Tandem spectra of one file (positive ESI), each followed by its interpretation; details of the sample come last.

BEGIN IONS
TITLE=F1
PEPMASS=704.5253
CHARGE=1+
57.0689 100 C4H9+
95.0838 82 C7H11+
69.0704 74 C5H9+
85.1003 71 C6H13+
563.5012 49 C36H67O4+
97.0983 48
107.0821 35
81.0670 30
67.0506 27
282.2733 25
311.2530 24
83.0857 23 C6H11+
123.1158 23 C9H15+
152.1382 22
END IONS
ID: [M+H]+ of PE 33:1, C38H74NO8P (rule-based lipid annotation). Retention 1690 s.

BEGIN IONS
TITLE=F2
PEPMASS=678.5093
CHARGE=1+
57.0701 100 C4H9+
95.0848 84 C7H11+
83.0864 66 C6H11+
97.0997 47 C7H13+
81.0719 36
71.0847 25 C5H11+
537.4854 24 C34H65O4+
67.0592 19
123.1140 17
69.0688 15 C5H9+
141.1274 11 C9H17O+
268.2549 9
85.1017 7 C6H13+
313.2760 7
END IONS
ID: The ion is C36H73NO8P+. Class: Glycerophospholipids. Retention 1692 s.

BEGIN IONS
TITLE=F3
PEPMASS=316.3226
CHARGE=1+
316.3208 100 precursor
88.0767 60
70.0645 59
106.0860 50
71.0844 10 C5H11+
58.9473 10
57.0731 8
107.0896 8
169.1532 8
259.8751 5
72.8933 5
91.0311 3
313.8809 2
END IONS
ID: The ion is C19H42NO2+. Retention 1708 s.

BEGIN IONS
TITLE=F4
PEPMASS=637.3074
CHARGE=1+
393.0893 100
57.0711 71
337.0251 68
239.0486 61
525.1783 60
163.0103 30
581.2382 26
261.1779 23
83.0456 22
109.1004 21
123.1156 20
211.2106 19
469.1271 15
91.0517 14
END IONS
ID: No confident match or formula. Retention 1712 s.

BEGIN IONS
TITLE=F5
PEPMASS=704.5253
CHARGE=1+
57.0699 100 C4H9+
563.5063 65 C36H67O4+
123.1157 63 C9H15+
109.1020 57 C8H13+
69.0693 47 C5H9+
419.2468 42
149.1296 41
294.2806 39 C19H36NO+
247.2476 37
166.1279 33
71.0827 32
95.0859 31 C7H11+
139.1192 31
97.1005 18 C7H13+
END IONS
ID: [M+H]+ of PE 33:1, C38H74NO8P (rule-based lipid annotation). Only the total of carbons and double bonds is known. Retention 1717 s.

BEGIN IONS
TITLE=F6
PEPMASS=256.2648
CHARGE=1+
256.2636 100 precursor
88.0758 34 C4H10NO+
109.0968 22
57.0713 5 C4H9+
116.1052 3 C6H14NO+
END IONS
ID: C16H34NO+; most likely C16H33NO as [M+H]+. No structure assigned. Retention 1722 s.
Chance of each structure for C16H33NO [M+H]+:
0.37 Palmitamide, CCCCCCCCCCCCCCCC(N)=O
0.09 4-Dodecylmorpholine, CCCCCCCCCCCCN1CCOCC1
0.54 something else

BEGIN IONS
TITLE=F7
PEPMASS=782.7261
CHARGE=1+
123.1168 100 C9H15+
57.0708 63 C4H9+
81.0690 58 C6H9+
523.4744 45 C33H63O4+
97.1024 42 C7H13+
71.0842 25 C5H11+
135.1128 23
69.0706 23 C5H9+
207.2021 20
67.0542 16 C5H7+
125.1255 14
95.0824 11
523.3745 9
137.1315 8 C10H17+
END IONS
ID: Level 3: TG 45:0 | C48H92O6 | [M+NH4]+. Retention 1741 s.

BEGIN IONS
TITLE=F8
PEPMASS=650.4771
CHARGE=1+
95.0836 100 C7H11+
137.1317 73 C10H17+
122.1003 63
509.4532 52 C32H61O4+
71.0894 52
285.2397 35 C17H33O3+
257.2012 29
69.0698 29 C5H9+
109.1011 25 C8H13+
535.4650 25
291.1243 19 C16H19O5+
57.0678 19
96.0867 15
268.2628 10 C17H34NO+
END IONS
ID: phosphatidylethanolamine; PE 29:0; C34H68NO8P; [M+H]+. Sum composition; the individual chains are not resolved. Retention 1742 s.

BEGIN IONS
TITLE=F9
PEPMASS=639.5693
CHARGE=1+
115.0864 100 C5H11N2O+
116.0696 23 C5H10NO2+
161.1312 15 C12H17+
366.3015 8 C22H40NO3+
332.0025 7
71.0840 7 C5H11+
110.1010 4
358.2649 4
END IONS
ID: [M+H]+ of C38H74N2O5: NAOrn 16:0/17:0, CCCCCCCCCCCCCCCC(=O)OC(CCCCCCCC)CCCCCCCC(=O)NC(CCCN)C(=O)O, or an isomer much like it. Class: Carboxylic acids and derivatives. Retention 1751 s.

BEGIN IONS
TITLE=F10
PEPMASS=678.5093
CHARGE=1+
95.0852 100 C7H11+
313.2718 54 C19H37O3+
81.0707 53 C6H9+
109.0983 52
268.2655 47 C17H34NO+
97.0983 44
57.0697 43 C4H9+
67.0546 41 C5H7+
537.5163 25
179.1815 14
111.1177 14 C8H15+
274.9502 12
404.2495 7
252.2434 7
END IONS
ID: The ion is C36H73NO8P+. Class: Glycerophospholipids. Retention 1785 s.

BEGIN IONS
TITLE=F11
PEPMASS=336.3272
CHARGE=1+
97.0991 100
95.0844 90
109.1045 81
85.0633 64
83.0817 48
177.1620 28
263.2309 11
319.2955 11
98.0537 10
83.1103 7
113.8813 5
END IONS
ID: Unknown. Retention 1808 s.

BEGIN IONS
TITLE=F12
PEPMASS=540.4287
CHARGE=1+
340.3233 100 C21H42NO2+
283.2649 38 C18H35O2+
84.0841 22
123.1178 15 C9H15+
102.0917 11 C5H12NO+
101.0240 10 C4H5O3+
366.3241 7
285.0345 5
81.0699 5 C6H9+
239.2363 4 C16H31O+
340.4182 4
111.0794 4 C7H11O+
128.1004 3
67.0526 3
END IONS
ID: C31H58NO6+; most likely C31H57NO6 as [M+H]+. No structure assigned. Class: Fatty Acyls. Retention 1833 s.
Chance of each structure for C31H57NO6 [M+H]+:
0.23 CCCCCCCCCCCCCCCC(=O)OCCN1C(C)(C)CC(OC(=O)CCC(=O)O)CC1(C)C (in silico)
0.77 something else

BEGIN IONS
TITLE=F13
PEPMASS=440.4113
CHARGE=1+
340.3194 100 C21H42NO2+
283.2630 71 C18H35O2+
85.0679 28
62.0605 27 C2H8NO+
440.4134 8 precursor
102.0891 8
57.0694 8 C4H9+
128.1084 7 C7H14NO+
342.6779 6
342.3606 6
123.1157 6 C9H15+
300.2797 6
366.0027 4
END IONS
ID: C27H54NO3+; most likely C27H53NO3 as [M+H]+. No structure assigned. Class: Fatty Acyls. Retention 1854 s.
Chance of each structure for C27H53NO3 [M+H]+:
0.20 CCCCCCCCCCCCCCCC(=O)OCCN1C(C)(C)CC(O)CC1(C)C (in silico)
0.80 something else

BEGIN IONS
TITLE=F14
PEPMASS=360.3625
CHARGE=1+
91.0545 100 C7H7+
119.0854 46 C9H11+
268.2892 38
360.3619 29 precursor
64.0507 5
END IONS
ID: The ion is C25H46N+. Class: Benzene and substituted derivatives. Retention 1863 s.

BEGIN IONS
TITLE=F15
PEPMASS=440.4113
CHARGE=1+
283.2633 100 C18H35O2+
340.3157 71
62.0592 38 C2H8NO+
300.2922 35 C18H38NO2+
166.1559 31
81.0670 30
124.1096 20
84.0840 16
60.0458 11 C2H6NO+
102.0832 10
85.0653 8 C5H9O+
88.0764 6 C4H10NO+
153.8386 6
123.1242 5
END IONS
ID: C27H54NO3+; most likely C27H53NO3 as [M+H]+. No structure assigned. Retention 1880 s.
Chance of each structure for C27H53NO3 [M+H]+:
0.20 CCCCCCCCCCCCCCCC(=O)OCCN1C(C)(C)CC(O)CC1(C)C (in silico)
0.80 something else

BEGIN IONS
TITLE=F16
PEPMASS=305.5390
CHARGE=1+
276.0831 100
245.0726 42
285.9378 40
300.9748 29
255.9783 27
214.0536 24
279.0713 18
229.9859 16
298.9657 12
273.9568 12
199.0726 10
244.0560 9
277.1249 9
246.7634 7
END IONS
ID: Unassigned. Retention 1996 s.

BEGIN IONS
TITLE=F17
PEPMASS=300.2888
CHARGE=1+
176.0924 100
62.0601 85 C2H8NO+
283.2633 85 C18H35O2+ (loss of NH3)
71.0852 81 C5H11+
95.0822 78
202.1042 70
123.1169 50 C9H15+
216.1332 44
204.2572 15
85.9088 12
262.8492 10
END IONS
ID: N-acylethanolamine; NAE 16:0; C18H37NO2; [M+H]+. The spectrum gives chain length, not branching or attachment site. Retention 2019 s.

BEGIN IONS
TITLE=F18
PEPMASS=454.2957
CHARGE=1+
313.2694 100
137.1348 43
57.0385 30
62.0582 22 C2H8NO+
57.0666 12
71.0836 11 C5H11+
156.9228 7
143.1419 6 C9H19O+
313.9757 6
313.3593 5
END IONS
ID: [M+H]+ of LPE 16:0, C21H44NO7P (rule-based lipid annotation). The spectrum gives chain length, not branching or attachment site. Retention 2048 s.

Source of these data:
Organism or sample type: Nocardia sp.
Acquired on: 6530A Q-TOF LC/MS
Sample: strain: CC227C; latitude and longitude as deposited: 26.59 N, 102.03 W
Data set: Mexican Actinobacterial Isolates
Keywords: Streptomyces, Nocardia, Natural products
